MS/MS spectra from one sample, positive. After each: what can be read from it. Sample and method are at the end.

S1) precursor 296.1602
    70.0654 ... 91 = C4H8N+
    86.0965 ... 100 = C5H12N+
    107.0493 ... 38 = C7H7O+
    113.0711 ... 15 = C5H9N2O+
    114.0552 ... 22 = C5H8NO2+
    131.0818 ... 34 = C5H11N2O2+
    218.1177 ... 65 = C13H16NO2+ loss of CH6N2O2
    261.1232 ... 15 = C14H17N2O3+ loss of H2O + NH3
    279.1341 ... 90 = C14H19N2O4+ loss of NH3
    280.1382 ... 13
Annotation: Ion formula C14H22N3O4+; adduct and structure open. Retention time: 1.3 min.

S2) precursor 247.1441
    60.0812 ... 51 = C3H10N+
    86.0965 ... 12 = C5H12N+
    146.0602 ... 39 = C9H8NO+
    156.0808 ... 54 = C11H10N+ loss of C3H9NO2
    174.0916 ... 13 = C11H12NO+ loss of C3H7NO
    188.0709 ... 100 = C11H10NO2+ loss of C3H9N
    189.0743 ... 14
    224.9274 ... 11
    230.0814 ... 21
    247.1440 ... 21 = C14H19N2O2+ precursor
Annotation: Ion formula C14H19N2O2+; adduct and structure open. Retention time: 1.7 min.

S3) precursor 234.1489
    55.0547 ... 4 = C4H7+
    86.0963 ... 4 = C5H12N+
    101.0598 ... 9 = C5H9O2+
    111.0444 ... 4 = C6H7O2+
    114.9990 ... 3
    134.0967 ... 28 = C9H12N+
    135.0997 ... 3
    176.0705 ... 2 = C10H10NO2+ loss of C4H10
    193.9303 ... 4
    234.1489 ... 100 = C14H20NO2+ precursor
Annotation: Ion formula C14H20NO2+; adduct and structure open. Retention time: 1.8 min.

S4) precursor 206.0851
    69.0338 ... 100 = C4H5O+
    84.9598 ... 23
    86.0602 ... 97 = C4H8NO+
    120.0480 ... 72 = C4H10NOS+ loss of C4H6O2
    146.0636 ... 16 = C6H12NOS+ loss of C2H4O2
    147.0478 ... 29 = C6H11O2S+ loss of C2H5NO
    161.0597 ... 27
    162.0551 ... 77
    184.9698 ... 23
    206.0818 ... 21
Annotation: Likely formula C8H15NO3S ([M+H]+, ion C8H16NO3S+). Retention time: 1.9 min.

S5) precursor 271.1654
    70.0654 ... 2 = C4H8N+
    94.0651 ... 2 = C6H8N+
    100.0756 ... 1 = C5H10NO+
    101.0599 ... 2 = C5H9O2+
    116.0708 ... 2 = C5H10NO2+
    126.0917 ... 2 = C7H12NO+
    136.0760 ... 4 = C8H10NO+
    144.1022 ... 3 = C7H14NO2+
    154.0864 ... 3 = C8H12NO2+
    271.1653 ... 100 = C13H23N2O4+ precursor
Annotation: Best ion formula, uncertain: C13H23N2O4+. Retention time: 2.1 min.

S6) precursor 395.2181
    70.0655 ... 11 = C4H8N+
    83.0493 ... 22 = C5H7O+
    84.0809 ... 16 = C5H10N+
    111.0442 ... 100 = C6H7O2+
    122.0966 ... 11 = C8H12N+
    216.1232 ... 37 = C10H18NO4+
    219.1492 ... 10 = C13H19N2O+
    252.1597 ... 16 = C14H22NO3+
    267.1700 ... 11 = C14H23N2O3+
    395.2175 ... 64 = C20H31N2O6+ precursor
Annotation: Likely formula C20H30N2O6 ([M+H]+, ion C20H31N2O6+). Retention time: 2.1 min.

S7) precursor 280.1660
    86.0601 ... 4 = C4H8NO+
    87.0442 ... 7 = C4H7O2+
    91.0542 ... 15 = C7H7+
    104.0706 ... 3 = C4H10NO2+
    105.0700 ... 15 = C8H9+
    117.0700 ... 14 = C9H9+
    146.0927 ... 71 = C5H12N3O2+
    147.0958 ... 4
    152.1071 ... 4 = C9H14NO+
    280.1656 ... 100 = C14H22N3O3+ precursor
Annotation: Likely formula C14H21N3O3 ([M+H]+, ion C14H22N3O3+). Retention time: 2.2 min.

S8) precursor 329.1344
    70.0654 ... 10 = C4H8N+
    86.0965 ... 14 = C5H12N+
    176.0947 ... 11 = C10H12N2O+•
    185.1653 ... 12
    205.0973 ... 9 = C11H13N2O2+
    233.0921 ... 18 = C12H13N2O3+ loss of C2H8O4
    253.1183 ... 10 = C12H17N2O4+ loss of C2H4O3
    279.0976 ... 100 = C13H15N2O5+ loss of CH6O2
    280.1012 ... 15
    329.1337 ... 21 = C14H21N2O7+ precursor
Annotation: Likely formula C14H20N2O7 ([M+H]+, ion C14H21N2O7+). Likely class: Carboxylic acids and derivatives. Retention time: 2.2 min.
Structure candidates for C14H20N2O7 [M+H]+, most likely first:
  COC1=C(NC(C(=O)O)C(C)O)C=C(CO)CC1=NCC(=O)O (in silico) 0.10
  CC=C(NC1=C(OC)C(=NCC(=O)O)CC(O)(CO)C1)C(=O)O 0.08
  something else 0.82

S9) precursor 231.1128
    86.0965 ... 38
    105.0701 ... 36 = C8H9+
    130.0656 ... 15 = C9H8N+
    144.0809 ... 15 = C10H10N+ loss of C3H5NO2
    158.0965 ... 100 = C11H12N+ loss of C2H3NO2
    168.0808 ... 16 = C12H10N+ loss of CH5NO2
    170.1177 ... 34
    188.0709 ... 29 = C11H10NO2+ loss of C2H5N
    214.0866 ... 29 = C13H12NO2+ loss of NH3
    231.1120 ... 27 = C13H15N2O2+ precursor
Annotation: Ion formula C13H15N2O2+; adduct and structure open. Retention time: 2.2 min.

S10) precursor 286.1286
    70.0655 ... 46 = C4H8N+
    72.0811 ... 67 = C4H10N+
    86.0965 ... 75 = C5H12N+
    101.0598 ... 60 = C5H9O2+
    129.1025 ... 66
    150.0916 ... 100 = C9H12NO+
    168.1022 ... 65 = C9H14NO2+
    186.0916 ... 75 = C12H12NO+
    194.0818 ... 52 = C10H12NO3+ loss of C3H8O3
    268.1179 ... 69 = C13H18NO5+ loss of H2O
Annotation: Likely formula C13H19NO6 ([M+H]+, ion C13H20NO6+). Retention time: 2.3 min.

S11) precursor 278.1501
    87.0442 ... 6 = C4H7O2+
    105.0699 ... 4 = C8H9+
    106.0652 ... 22 = C7H8N+
    114.0916 ... 6 = C6H12NO+
    131.0607 ... 8 = C8H7N2+
    131.1182 ... 7 = C6H15N2O+
    146.0926 ... 4 = C5H12N3O2+
    260.1394 ... 30 = C14H18N3O2+ loss of H2O
    261.1432 ... 4
    278.1500 ... 100 = C14H20N3O3+ precursor
Annotation: Best ion formula, uncertain: C14H20N3O3+. Retention time: 2.3 min.

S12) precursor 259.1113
    72.0811 ... 100 = C4H10N+
    114.0916 ... 61 = C6H12NO+
    146.0273 ... 26 = C5H8NO2S+
    154.0686 ... 20 = C8H12NS+
    200.0749 ... 7 = C9H14NO2S+ loss of C2H5NO
    213.1060 ... 13 = C10H17N2OS+ loss of CH2O2
    217.1006 ... 47 = C9H17N2O2S+ loss of C2H2O
    241.1004 ... 23 = C11H17N2O2S+ loss of H2O
    242.0837 ... 9
    259.1112 ... 96 = C11H19N2O3S+ precursor
Annotation: Likely formula C11H18N2O3S ([M+H]+, ion C11H19N2O3S+). Retention time: 2.3 min.

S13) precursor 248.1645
    55.0547 ... 7 = C4H7+
    101.0599 ... 16 = C5H9O2+
    118.0865 ... 8 = C5H12NO2+
    124.0873 ... 6
    130.0656 ... 8 = C9H8N+
    135.1171 ... 5 = C10H15+
    148.1123 ... 40 = C10H14N+
    224.9272 ... 6
    230.0828 ... 5
    248.1646 ... 100 = C15H22NO2+ precursor
Annotation: Ion formula C15H22NO2+; adduct and structure open. Retention time: 2.4 min.

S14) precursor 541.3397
    84.0810 ... 8 = C5H10N+
    98.0965 ... 8 = C6H12N+
    112.1123 ... 36 = C7H14N+
    129.1389 ... 28 = C7H17N2+
    151.0756 ... 10 = C9H11O2+
    191.0706 ... 100 = C11H11O3+
    192.0738 ... 8
    248.1283 ... 17 = C14H18NO3+
    377.2550 ... 10 = C20H33N4O3+
    541.3399 ... 39 = C30H45N4O5+ precursor
Annotation: Likely formula C30H44N4O5 ([M+H]+, ion C30H45N4O5+). Retention time: 2.4 min.

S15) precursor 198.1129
    74.0967 ... 7 = C4H12N+
    109.0285 ... 15 = C6H5O2+ loss of C4H11NO
    125.0027 ... 8
    128.9510 ... 18
    136.0761 ... 14 = C8H10NO+ loss of C2H6O2
    152.0708 ... 9 = C8H10NO2+ loss of C2H6O
    152.1072 ... 100 = C9H14NO+ loss of CH2O2
    153.1106 ... 11
    158.0031 ... 6
    180.1021 ... 50 = C10H14NO2+ loss of H2O
Annotation: Likely formula C10H15NO3 ([M+H]+, ion C10H16NO3+). Retention time: 2.4 min.

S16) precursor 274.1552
    100.0757 ... 10 = C5H10NO+
    101.0598 ... 6 = C5H9O2+
    112.0758 ... 6 = C6H10NO+
    118.0864 ... 3 = C5H12NO2+
    130.0654 ... 18 = C9H8N+
    130.0866 ... 4 = C6H12NO2+
    140.0709 ... 5 = C7H10NO2+
    174.1028 ... 3 = C10H12N3+
    257.1285 ... 3 = C15H17N2O2+ loss of NH3
    274.1550 ... 100 = C15H20N3O2+ precursor
Annotation: Likely formula C15H19N3O2 ([M+H]+, ion C15H20N3O2+). Retention time: 2.4 min.

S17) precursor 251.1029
    70.0655 ... 10 = C4H8N+
    193.0975 ... 10 = C10H13N2O2+ loss of C2H2O2
    206.0815 ... 9 = C11H12NO3+ loss of CH3NO
    209.0924 ... 28 = C10H13N2O3+ loss of C2H2O
    233.0916 ... 10 = C12H13N2O3+ loss of H2O
    234.0762 ... 86 = C12H12NO4+ loss of NH3
    234.1488 ... 9
    237.0871 ... 100 = C11H13N2O4+ loss of CH2
    238.0906 ... 12
    251.1023 ... 23 = C12H15N2O4+ precursor
Annotation: Ion formula C12H15N2O4+; adduct and structure open. Retention time: 2.5 min.

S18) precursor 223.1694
    67.0546 ... 11 = C5H7+
    81.0700 ... 52 = C6H9+
    95.0855 ... 100 = C7H11+
    107.0856 ... 36 = C8H11+
    109.1013 ... 35 = C8H13+
    121.1014 ... 11 = C9H13+
    123.1170 ... 30 = C9H15+
    163.1481 ... 32 = C12H19+ loss of C2H4O2
    205.1589 ... 13 = C14H21O+ loss of H2O
    223.1692 ... 35 = C14H23O2+ precursor
Annotation: Ion formula C14H23O2+; adduct and structure open. Retention time: 2.5 min.

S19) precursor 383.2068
    153.0912 ... 56 = C9H13O2+
    165.0912 ... 72 = C10H13O2+
    239.1795 ... 64 = C18H23+
    283.1693 ... 100 = C19H23O2+
    301.1799 ... 65 = C19H25O3+ loss of CH6O4
    311.1642 ... 67 = C20H23O3+ loss of H8O4
    319.1903 ... 60 = C19H27O4+ loss of CH2O2 + H2O
    329.1748 ... 55 = C20H25O4+ loss of 3 H2O
    347.1853 ... 82 = C20H27O5+ loss of 2 H2O
    365.1958 ... 68 = C20H29O6+ loss of H2O
Annotation: Ion formula C20H31O7+; adduct and structure open. Retention time: 2.6 min.

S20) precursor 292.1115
    73.0287 ... 13 = C3H5O2+
    90.0372 ... 4 = C3H8NS+
    119.0163 ... 100 = C4H7O2S+
    120.0196 ... 4
    130.0654 ... 18 = C9H8N+
    136.0431 ... 6 = C4H10NO2S+
    174.1028 ... 76 = C10H12N3+
    175.1061 ... 8
    202.0691 ... 4
    292.1114 ... 77 = C14H18N3O2S+ precursor
Annotation: Likely formula C14H17N3O2S ([M+H]+, ion C14H18N3O2S+). Retention time: 2.6 min.

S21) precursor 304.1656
    100.0757 ... 6 = C5H10NO+
    101.0597 ... 5 = C5H9O2+
    160.0757 ... 51 = C10H10NO+
    161.0791 ... 3
    180.1023 ... 4 = C10H14NO2+
    215.0816 ... 4 = C12H11N2O2+ loss of C4H11NO
    272.1152 ... 7 = C15H16N2O3+•
    287.1388 ... 10 = C16H19N2O3+ loss of NH3
    289.1408 ... 4
    304.1655 ... 100 = C16H22N3O3+ precursor
Annotation: Ion formula C16H22N3O3+; adduct and structure open. Retention time: 2.7 min.

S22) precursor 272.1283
    55.0547 ... 12 = C4H7+
    101.0598 ... 18 = C5H9O2+
    172.0758 ... 51 = C11H10NO+
    173.0794 ... 6
    191.0704 ... 6 = C11H11O3+ loss of C5H7N
    209.0811 ... 17
    219.0655 ... 6
    237.0760 ... 6
    254.1753 ... 4
    272.1281 ... 100 = C16H18NO3+ precursor
Annotation: Ion formula C16H18NO3+; adduct and structure open. Retention time: 2.7 min.

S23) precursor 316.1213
    103.0390 ... 20 = C4H7O3+
    208.0797 ... 19 = C11H14NOS+
    226.0896 ... 100 = C11H16NO2S+ loss of C3H6O3
    227.0928 ... 16
    238.0896 ... 25 = C12H16NO2S+ loss of C2H6O3
    256.0999 ... 20 = C12H18NO3S+ loss of C2H4O2
    262.0897 ... 16 = C14H16NO2S+ loss of 3 H2O
    280.1002 ... 37 = C14H18NO3S+ loss of 2 H2O
    298.1104 ... 27 = C14H20NO4S+ loss of H2O
    316.1209 ... 33 = C14H22NO5S+ precursor
Annotation: Likely formula C14H21NO5S ([M+H]+, ion C14H22NO5S+). Retention time: 2.8 min.

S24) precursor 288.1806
    62.0605 ... 88 = C2H8NO+
    90.9766 ... 24
    111.0442 ... 17 = C6H7O2+
    220.9346 ... 14
    229.0974 ... 22
    252.1593 ... 76 = C14H22NO3+ loss of 2 H2O
    254.1751 ... 35
    270.1701 ... 100 = C14H24NO4+ loss of H2O
    271.1077 ... 33
    288.1794 ... 22 = C14H26NO5+ precursor
Annotation: Likely formula C14H25NO5 ([M+H]+, ion C14H26NO5+). Retention time: 2.8 min.
Structure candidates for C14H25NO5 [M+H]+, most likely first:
  O=C(O)CCCCCCCC(=O)CCC(=O)NCCO 0.10
  something else 0.90

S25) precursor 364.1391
    107.0492 ... 30 = C7H7O+
    123.0442 ... 6 = C7H7O2+
    205.0497 ... 14 = C11H9O4+
    241.0858 ... 35 = C15H13O3+
    242.0892 ... 6
    283.0964 ... 63 = C17H15O4+ loss of CH7NO3
    284.0998 ... 13
    301.1070 ... 100 = C17H17O5+ loss of CH5NO2
    302.1103 ... 20
    311.0913 ... 18 = C18H15O5+ loss of 2 H2O + NH3
Annotation: Likely formula C18H18O7 ([M+NH4]+, ion C18H22NO7+). Retention time: 2.9 min.

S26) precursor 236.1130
    81.0700 ... 23 = C6H9+
    86.0965 ... 35 = C5H12N+
    95.0855 ... 65 = C7H11+
    100.0757 ... 100 = C5H10NO+
    101.0599 ... 25 = C5H9O2+
    107.0855 ... 15 = C8H11+
    109.1013 ... 41 = C8H13+
    123.1170 ... 15
    126.1280 ... 26
    159.0653 ... 60 = C7H11O4+ loss of C2H7NO2
Annotation: Best ion formula, uncertain: C9H18NO6+. Retention time: 2.9 min.
Structure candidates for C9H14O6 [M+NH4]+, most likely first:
  triacetin, CC(=O)OCC(COC(C)=O)OC(C)=O 0.10
  something else 0.90

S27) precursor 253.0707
    95.0855 ... 7
    137.0600 ... 9 = C8H9O2+
    165.0548 ... 9 = C9H9O3+ loss of C3H4O3
    189.0547 ... 21 = C11H9O3+ loss of CH2O2 + H2O
    208.1337 ... 7
    211.1077 ... 7
    235.0601 ... 100 = C12H11O5+ loss of H2O
    236.0636 ... 18
    239.1030 ... 14
    253.0706 ... 17 = C12H13O6+ precursor
Annotation: Likely formula C12H12O6 ([M+H]+, ion C12H13O6+). Retention time: 2.9 min.

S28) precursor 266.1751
    55.0547 ... 14 = C4H7+
    101.0599 ... 18 = C5H9O2+
    148.0758 ... 26
    166.1228 ... 46 = C10H16NO+
    205.0976 ... 12
    205.1201 ... 11
    221.1535 ... 11 = C14H21O2+ loss of CH3NO
    222.1128 ... 12 = C12H16NO3+ loss of C3H8
    249.1486 ... 35 = C15H21O3+ loss of NH3
    266.1750 ... 100 = C15H24NO3+ precursor
Annotation: Ion formula C15H24NO3+; adduct and structure open. Retention time: 3.0 min.

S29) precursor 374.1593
    70.0654 ... 66 = C4H8N+
    86.0965 ... 71 = C5H12N+
    116.0708 ... 66 = C5H10NO2+
    180.1024 ... 39 = C10H14NO2+
    236.1073 ... 57 = C16H14NO+
    254.1176 ... 54 = C16H16NO2+
    264.1021 ... 100 = C17H14NO2+
    282.1124 ... 66 = C17H16NO3+ loss of C3H8O3
    356.1495 ... 36 = C20H22NO5+ loss of H2O
    374.1600 ... 77 = C20H24NO6+ precursor
Annotation: Best ion formula, uncertain: C20H24NO6+. Retention time: 3.0 min.

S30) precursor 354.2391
    55.0547 ... 14 = C4H7+
    83.0857 ... 18 = C6H11+
    86.0966 ... 17 = C5H12N+
    98.0965 ... 14 = C6H12N+
    126.0916 ... 100 = C7H12NO+
    166.0865 ... 46 = C9H12NO2+
    184.0971 ... 32 = C9H14NO3+
    291.1704 ... 96 = C16H23N2O3+ loss of C2H9NO
    292.1742 ... 21
    309.1811 ... 34 = C16H25N2O4+ loss of C2H7N
Annotation: Ion formula C18H32N3O4+; adduct and structure open. Retention time: 3.0 min.

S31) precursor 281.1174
    107.0492 ... 65 = C7H7O+
    133.0651 ... 28 = C9H9O+
    145.0650 ... 17 = C10H9O+
    161.0599 ... 15 = C10H9O2+
    163.0501 ... 9
    187.0756 ... 27 = C12H11O2+ loss of C6H6O
    219.1128 ... 13
    239.1064 ... 8 = C16H15O2+ loss of C2H2O
    263.1068 ... 25 = C18H15O2+ loss of H2O
    281.1171 ... 100 = C18H17O3+ precursor
Annotation: Ion formula C18H17O3+; adduct and structure open. Retention time: 3.1 min.

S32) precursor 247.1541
    81.0700 ... 13 = C6H9+
    123.1170 ... 11 = C9H15+
    147.1170 ... 63 = C11H15+
    157.1012 ... 10 = C12H13+ loss of H10O5
    165.1275 ... 29 = C11H17O+ loss of CH6O4
    175.1119 ... 17 = C12H15O+ loss of H8O4
    193.1228 ... 14 = C12H17O2+ loss of 3 H2O
    211.1331 ... 15 = C12H19O3+ loss of 2 H2O
    229.1434 ... 100 = C12H21O4+ loss of H2O
    230.1468 ... 15
Annotation: Likely formula C12H22O5 ([M+H]+, ion C12H23O5+). Retention time: 3.1 min.
Structure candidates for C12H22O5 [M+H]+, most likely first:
  3-hydroxydodecanedioic acid, O=C(O)CCCCCCCCC(O)CC(=O)O 0.43
  6-hydroxydodecanedioic acid, O=C(O)CCCCCC(O)CCCCC(=O)O 0.08
  5-hydroxydodecanedioic acid, O=C(O)CCCCCCC(O)CCCC(=O)O 0.05
  something else 0.44

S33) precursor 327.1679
    59.0496 ... 6 = C3H7O+
    69.0703 ... 4 = C5H9+
    81.0701 ... 4 = C6H9+
    95.0856 ... 3 = C7H11+
    97.0649 ... 3 = C6H9O+
    99.0804 ... 4 = C6H11O+
    123.0442 ... 6 = C7H7O2+
    202.0842 ... 14 = C10H13NNaO2+
    291.1951 ... 4
    327.1678 ... 100 = C17H24N2NaO3+ precursor
Annotation: Ion formula C17H24N2NaO3+; adduct and structure open. This ion alone may not settle the call. Retention time: 3.1 min.

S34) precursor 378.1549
    147.0443 ... 33 = C9H7O2+
    231.0651 ... 21 = C13H11O4+
    236.0376 ... 37
    255.1014 ... 20 = C16H15O3+
    283.0963 ... 32 = C17H15O4+ loss of C2H9NO3
    307.0965 ... 18 = C19H15O4+ loss of H9NO3
    315.1219 ... 22
    325.1071 ... 100 = C19H17O5+ loss of 2 H2O + NH3
    326.1108 ... 21
    343.1176 ... 19 = C19H19O6+ loss of H2O + NH3
Annotation: Likely formula C19H20O7 ([M+NH4]+, ion C19H24NO7+). Retention time: 3.2 min.

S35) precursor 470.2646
    55.0547 ... 8 = C4H7+
    83.0856 ... 14 = C6H11+
    126.0916 ... 16 = C7H12NO+
    166.0864 ... 15 = C9H12NO2+
    180.1020 ... 14 = C10H14NO2+
    285.1597 ... 5 = C17H21N2O2+
    303.1703 ... 4 = C17H23N2O3+
    345.1808 ... 100 = C19H25N2O4+
    346.1845 ... 23
    470.2649 ... 69 = C26H36N3O5+ precursor
Annotation: Ion formula C26H36N3O5+; adduct and structure open. May be an in-source fragment. Retention time: 3.2 min.

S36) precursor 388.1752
    133.0651 ... 100 = C9H9O+
    177.0549 ... 22 = C10H9O3+
    178.0841 ... 24
    205.0500 ... 36 = C11H9O4+
    205.0708 ... 21 = C8H13O6+
    208.0972 ... 19 = C11H14NO3+
    238.1070 ... 30 = C12H16NO4+
    250.1072 ... 31 = C13H16NO4+
    297.1120 ... 12 = C18H17O4+ loss of C3H9NO2
    370.1652 ... 17 = C21H24NO5+ loss of H2O
Annotation: Best ion formula, uncertain: C21H26NO6+. Retention time: 3.3 min.

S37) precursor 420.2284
    55.0547 ... 5 = C4H7+
    83.0857 ... 9 = C6H11+
    126.0916 ... 10 = C7H12NO+
    130.0654 ... 2
    235.1230 ... 2
    295.1442 ... 100 = C18H19N2O2+
    296.1476 ... 20
    420.2282 ... 13 = C25H30N3O3+ precursor
Annotation: Likely formula C25H29N3O3 ([M+H]+, ion C25H30N3O3+). Retention time: 3.3 min.

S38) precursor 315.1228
    107.0493 ... 9 = C7H7O+
    123.0443 ... 14 = C7H7O2+
    133.0651 ... 100 = C9H9O+
    134.0685 ... 9
    145.0651 ... 6 = C10H9O+
    149.0599 ... 6 = C9H9O2+
    165.0549 ... 8 = C9H9O3+
    205.0496 ... 8 = C11H9O4+
    279.1018 ... 10 = C18H15O3+ loss of 2 H2O
    297.1120 ... 17 = C18H17O4+ loss of H2O
Annotation: Ion formula C18H19O5+; adduct and structure open. Likely class: Furanoid lignans. Retention time: 3.3 min.

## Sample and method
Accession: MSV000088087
